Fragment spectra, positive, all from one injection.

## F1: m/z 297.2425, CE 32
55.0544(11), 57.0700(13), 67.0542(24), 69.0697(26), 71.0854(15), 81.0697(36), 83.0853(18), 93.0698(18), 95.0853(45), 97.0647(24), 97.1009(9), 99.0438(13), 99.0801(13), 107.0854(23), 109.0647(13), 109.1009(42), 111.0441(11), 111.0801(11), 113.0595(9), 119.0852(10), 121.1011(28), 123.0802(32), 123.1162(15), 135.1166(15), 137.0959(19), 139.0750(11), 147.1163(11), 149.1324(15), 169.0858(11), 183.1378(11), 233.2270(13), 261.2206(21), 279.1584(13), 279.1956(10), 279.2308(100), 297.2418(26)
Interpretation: The ion is C18H33O3+. (p = 1.00). Observed at 10.7 min.

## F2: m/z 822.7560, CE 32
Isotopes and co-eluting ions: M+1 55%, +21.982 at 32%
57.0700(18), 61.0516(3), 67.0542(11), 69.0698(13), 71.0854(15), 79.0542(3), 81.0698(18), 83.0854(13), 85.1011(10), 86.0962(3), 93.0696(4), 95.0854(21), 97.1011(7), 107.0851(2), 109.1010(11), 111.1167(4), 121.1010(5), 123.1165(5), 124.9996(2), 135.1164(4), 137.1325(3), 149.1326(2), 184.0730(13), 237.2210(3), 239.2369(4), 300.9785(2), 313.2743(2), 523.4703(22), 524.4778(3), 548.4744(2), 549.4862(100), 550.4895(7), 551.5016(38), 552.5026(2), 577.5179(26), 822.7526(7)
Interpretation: [M+NH4]+ of TG 48:1, C51H96O6 (rule-based lipid annotation). Observed at 10.8 min.

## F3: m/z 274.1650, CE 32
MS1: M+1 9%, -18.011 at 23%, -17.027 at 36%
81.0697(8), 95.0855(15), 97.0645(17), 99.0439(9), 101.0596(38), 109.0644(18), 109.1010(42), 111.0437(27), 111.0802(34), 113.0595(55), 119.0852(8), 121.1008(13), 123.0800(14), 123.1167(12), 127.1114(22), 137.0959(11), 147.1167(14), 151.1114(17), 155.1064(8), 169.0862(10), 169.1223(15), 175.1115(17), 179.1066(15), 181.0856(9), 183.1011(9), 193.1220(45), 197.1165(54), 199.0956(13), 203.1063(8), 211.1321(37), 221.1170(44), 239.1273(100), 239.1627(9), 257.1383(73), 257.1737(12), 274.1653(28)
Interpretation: The ion is C13H24NO5+. (p = 1.00). Observed at 10.7 min.

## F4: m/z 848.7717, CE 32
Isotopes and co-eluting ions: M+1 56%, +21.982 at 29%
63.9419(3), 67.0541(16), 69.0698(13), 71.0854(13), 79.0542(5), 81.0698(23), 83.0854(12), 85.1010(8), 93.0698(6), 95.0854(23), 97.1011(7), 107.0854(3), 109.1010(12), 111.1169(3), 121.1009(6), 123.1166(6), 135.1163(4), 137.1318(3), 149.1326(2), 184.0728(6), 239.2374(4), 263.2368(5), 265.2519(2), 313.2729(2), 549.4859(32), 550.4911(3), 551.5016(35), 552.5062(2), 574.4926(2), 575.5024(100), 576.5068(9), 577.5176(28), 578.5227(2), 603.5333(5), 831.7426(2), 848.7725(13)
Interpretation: Fragments: 575.5024 C37H67O4+, 551.5016 C35H67O4+. Lipid: TG 50:2 (C53H98O6, [M+NH4]+). Observed at 10.7 min.

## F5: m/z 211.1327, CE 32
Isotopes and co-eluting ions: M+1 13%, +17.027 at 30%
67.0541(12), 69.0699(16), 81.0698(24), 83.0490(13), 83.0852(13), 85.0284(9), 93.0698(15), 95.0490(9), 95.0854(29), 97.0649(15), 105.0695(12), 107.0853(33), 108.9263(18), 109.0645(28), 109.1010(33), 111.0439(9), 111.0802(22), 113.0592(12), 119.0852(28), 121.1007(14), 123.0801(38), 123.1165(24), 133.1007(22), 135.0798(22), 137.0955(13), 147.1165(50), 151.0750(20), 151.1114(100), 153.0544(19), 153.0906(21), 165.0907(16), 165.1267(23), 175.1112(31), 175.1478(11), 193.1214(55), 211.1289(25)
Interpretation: Main product ions: 193.1214 C12H17O2+, 175.1112 C12H15O+, 151.1114 C10H15O+, 147.1165 C11H15+, 109.1010 C8H13+, 107.0853 C8H11+. The ion is C12H19O3+. (p = 1.00). Observed at 10.7 min.

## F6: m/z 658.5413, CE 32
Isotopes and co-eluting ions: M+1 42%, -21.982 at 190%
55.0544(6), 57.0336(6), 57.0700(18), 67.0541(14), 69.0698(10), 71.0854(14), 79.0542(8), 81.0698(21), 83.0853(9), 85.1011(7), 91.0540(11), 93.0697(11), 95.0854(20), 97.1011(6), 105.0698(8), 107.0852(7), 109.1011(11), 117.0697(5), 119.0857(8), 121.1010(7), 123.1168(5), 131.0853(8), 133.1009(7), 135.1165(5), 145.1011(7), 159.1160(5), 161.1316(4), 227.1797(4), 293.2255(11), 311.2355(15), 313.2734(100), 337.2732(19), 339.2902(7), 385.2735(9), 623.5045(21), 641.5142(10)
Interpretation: Main product ions: 623.5045 C41H67O4+, 313.2734 C19H37O3+, 95.0854 C7H11+, 81.0698 C6H9+. Likely formula C41H68O5 ([M+NH4]+, ion C41H72NO5+). (p = 0.99). Observed at 10.7 min.

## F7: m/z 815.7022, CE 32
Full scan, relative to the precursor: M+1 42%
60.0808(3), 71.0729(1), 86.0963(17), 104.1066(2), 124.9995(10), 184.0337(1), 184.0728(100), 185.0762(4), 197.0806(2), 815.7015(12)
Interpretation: SM 42:1;O2, C47H95N2O6P, [M+H]+; sphingomyelin by its class-specific fragments. Only the total of carbons and double bonds is known. Observed at 10.7 min.

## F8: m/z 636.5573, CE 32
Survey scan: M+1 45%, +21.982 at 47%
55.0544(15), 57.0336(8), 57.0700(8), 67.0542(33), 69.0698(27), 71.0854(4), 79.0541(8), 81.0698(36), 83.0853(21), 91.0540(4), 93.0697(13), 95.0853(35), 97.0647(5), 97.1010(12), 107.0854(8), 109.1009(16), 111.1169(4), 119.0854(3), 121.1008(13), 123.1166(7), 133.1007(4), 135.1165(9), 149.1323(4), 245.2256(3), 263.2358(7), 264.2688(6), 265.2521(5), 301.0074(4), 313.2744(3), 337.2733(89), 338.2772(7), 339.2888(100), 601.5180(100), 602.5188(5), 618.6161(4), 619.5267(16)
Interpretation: Fragments: 601.5180 C39H69O4+, 339.2888 C21H39O3+, 337.2733 C21H37O3+, 81.0698 C6H9+. [M+NH4]+ of DG 18:1_18:2, C39H70O5 (rule-based lipid annotation). Observed at 10.8 min.

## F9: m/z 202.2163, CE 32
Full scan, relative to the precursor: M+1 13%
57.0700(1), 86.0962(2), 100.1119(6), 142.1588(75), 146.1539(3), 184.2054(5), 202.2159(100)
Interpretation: Likely formula C12H27NO ([M+H]+, ion C12H28NO+). (p = 0.96). Observed at 10.7 min.
Candidates for C12H27NO [M+H]+, with the chance of each: 4-(dibutylamino)butan-2-ol, CCCCN(CCCC)CCC(C)O (in silico): 0.16; something else: 0.84

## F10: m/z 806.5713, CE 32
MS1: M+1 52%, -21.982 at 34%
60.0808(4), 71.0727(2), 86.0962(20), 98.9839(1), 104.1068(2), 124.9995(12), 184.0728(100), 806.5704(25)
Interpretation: Fragments are those of a phosphatidylcholine. Mass fits PC 38:6, C46H80NO8P, as [M+H]+. Observed at 10.7 min.

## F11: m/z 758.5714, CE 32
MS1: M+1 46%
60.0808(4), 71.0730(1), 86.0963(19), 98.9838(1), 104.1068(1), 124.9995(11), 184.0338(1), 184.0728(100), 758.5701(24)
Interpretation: phosphatidylcholine; PC 34:2; C42H80NO8P; [M+H]+. Observed at 10.7 min.

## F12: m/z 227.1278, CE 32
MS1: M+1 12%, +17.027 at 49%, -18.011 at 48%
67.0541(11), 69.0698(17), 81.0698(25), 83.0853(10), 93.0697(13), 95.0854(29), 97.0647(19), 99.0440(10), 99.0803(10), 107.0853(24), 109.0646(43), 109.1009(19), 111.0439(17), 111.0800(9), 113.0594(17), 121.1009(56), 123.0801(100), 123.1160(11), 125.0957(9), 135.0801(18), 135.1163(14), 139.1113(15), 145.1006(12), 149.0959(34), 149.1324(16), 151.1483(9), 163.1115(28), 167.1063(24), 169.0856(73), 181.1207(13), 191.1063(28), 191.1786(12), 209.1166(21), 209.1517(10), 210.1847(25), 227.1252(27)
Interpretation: Likely formula C12H18O4 ([M+H]+, ion C12H19O4+). (p = 0.75). Observed at 10.7 min.

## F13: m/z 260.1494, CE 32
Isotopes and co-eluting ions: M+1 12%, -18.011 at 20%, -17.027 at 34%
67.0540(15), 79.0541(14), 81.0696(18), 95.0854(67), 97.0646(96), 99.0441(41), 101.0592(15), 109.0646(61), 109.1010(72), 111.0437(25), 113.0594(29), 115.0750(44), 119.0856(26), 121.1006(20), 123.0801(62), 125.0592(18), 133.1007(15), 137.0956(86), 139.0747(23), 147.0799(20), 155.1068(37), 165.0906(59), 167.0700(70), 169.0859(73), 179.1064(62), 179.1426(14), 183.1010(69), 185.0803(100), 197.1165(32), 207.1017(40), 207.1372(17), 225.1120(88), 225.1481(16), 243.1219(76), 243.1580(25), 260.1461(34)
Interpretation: The ion is C12H22NO5+. (p = 1.00). Observed at 10.7 min.

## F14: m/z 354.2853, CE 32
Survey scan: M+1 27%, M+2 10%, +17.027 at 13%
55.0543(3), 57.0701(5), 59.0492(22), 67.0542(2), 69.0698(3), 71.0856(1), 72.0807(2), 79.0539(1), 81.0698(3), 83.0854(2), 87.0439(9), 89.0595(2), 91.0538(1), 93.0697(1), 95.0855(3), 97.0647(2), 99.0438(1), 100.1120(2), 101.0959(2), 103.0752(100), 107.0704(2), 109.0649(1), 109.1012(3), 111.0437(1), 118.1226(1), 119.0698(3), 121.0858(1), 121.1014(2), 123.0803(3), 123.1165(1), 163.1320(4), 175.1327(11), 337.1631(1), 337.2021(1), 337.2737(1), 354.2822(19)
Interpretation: Likely formula C17H36O6 ([M+NH4]+, ion C17H40NO6+). Likely class: Organooxygen compounds. (p = 0.93). Observed at 10.7 min.
Candidates for C17H36O6 [M+NH4]+, with the chance of each: CCCCOCCOCCOCOCCOCCOCCCC: 0.42; something else: 0.58

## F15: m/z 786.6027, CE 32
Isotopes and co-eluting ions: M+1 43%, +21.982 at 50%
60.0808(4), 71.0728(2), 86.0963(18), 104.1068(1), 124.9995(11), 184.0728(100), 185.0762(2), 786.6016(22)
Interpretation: Fragment formulas: 184.0728 C5H15NO4P+, 124.9995 C2H6O4P+, 86.0963 C5H12N+, 60.0808 C3H10N+. Fragments are those of a phosphatidylcholine. Mass fits PC 36:2, C44H84NO8P, as [M+H]+. Observed at 10.8 min.

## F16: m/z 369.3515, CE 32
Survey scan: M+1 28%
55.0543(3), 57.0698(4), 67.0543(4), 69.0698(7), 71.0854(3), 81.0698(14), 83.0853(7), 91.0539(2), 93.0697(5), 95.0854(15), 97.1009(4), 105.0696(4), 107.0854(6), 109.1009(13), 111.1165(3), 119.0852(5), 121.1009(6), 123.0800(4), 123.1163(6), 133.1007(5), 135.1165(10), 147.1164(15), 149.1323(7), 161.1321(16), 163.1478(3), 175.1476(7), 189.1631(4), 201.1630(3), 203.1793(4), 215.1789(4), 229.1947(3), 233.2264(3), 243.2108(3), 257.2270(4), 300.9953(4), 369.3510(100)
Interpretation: Peaks explained: 161.1321 C12H17+, 147.1164 C11H15+, 95.0854 C7H11+. The ion is C27H45+. Likely class: Steroids and steroid derivatives. (p = 1.00). Observed at 10.7 min.

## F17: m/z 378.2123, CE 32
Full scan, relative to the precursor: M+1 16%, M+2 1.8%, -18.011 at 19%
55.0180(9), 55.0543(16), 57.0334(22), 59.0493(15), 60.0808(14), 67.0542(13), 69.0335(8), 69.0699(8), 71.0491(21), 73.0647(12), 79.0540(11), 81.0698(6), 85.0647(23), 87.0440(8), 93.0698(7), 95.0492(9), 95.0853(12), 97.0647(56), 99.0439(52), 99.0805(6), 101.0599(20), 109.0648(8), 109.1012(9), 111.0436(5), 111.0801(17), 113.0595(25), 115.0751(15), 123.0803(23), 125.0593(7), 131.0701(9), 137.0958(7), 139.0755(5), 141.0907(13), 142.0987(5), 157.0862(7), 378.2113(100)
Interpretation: Assigned ions: 113.0595 C6H9O2+, 99.0439 C5H7O2+, 97.0647 C6H9O+, 85.0647 C5H9O+. The ion is C17H32NO8+. (p = 0.91). Observed at 10.7 min.

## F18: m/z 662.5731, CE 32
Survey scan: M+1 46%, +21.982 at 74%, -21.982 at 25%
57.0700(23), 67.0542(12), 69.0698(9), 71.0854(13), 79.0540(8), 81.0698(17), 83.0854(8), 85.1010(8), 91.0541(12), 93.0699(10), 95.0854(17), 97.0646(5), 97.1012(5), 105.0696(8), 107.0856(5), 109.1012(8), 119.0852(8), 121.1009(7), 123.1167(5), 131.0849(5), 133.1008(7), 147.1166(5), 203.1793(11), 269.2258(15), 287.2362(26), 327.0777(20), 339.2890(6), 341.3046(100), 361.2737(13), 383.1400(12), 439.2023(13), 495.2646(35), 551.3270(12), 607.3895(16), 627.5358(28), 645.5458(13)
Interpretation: Head-group and chain ions give diacylglycerol: DG 18:0_20:4, C41H72O5, [M+NH4]+. Observed at 10.7 min.

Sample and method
Species: Mus musculus
Mass spectrometer: Thermo Q Exactive HF hybrid Orbitrap
Sample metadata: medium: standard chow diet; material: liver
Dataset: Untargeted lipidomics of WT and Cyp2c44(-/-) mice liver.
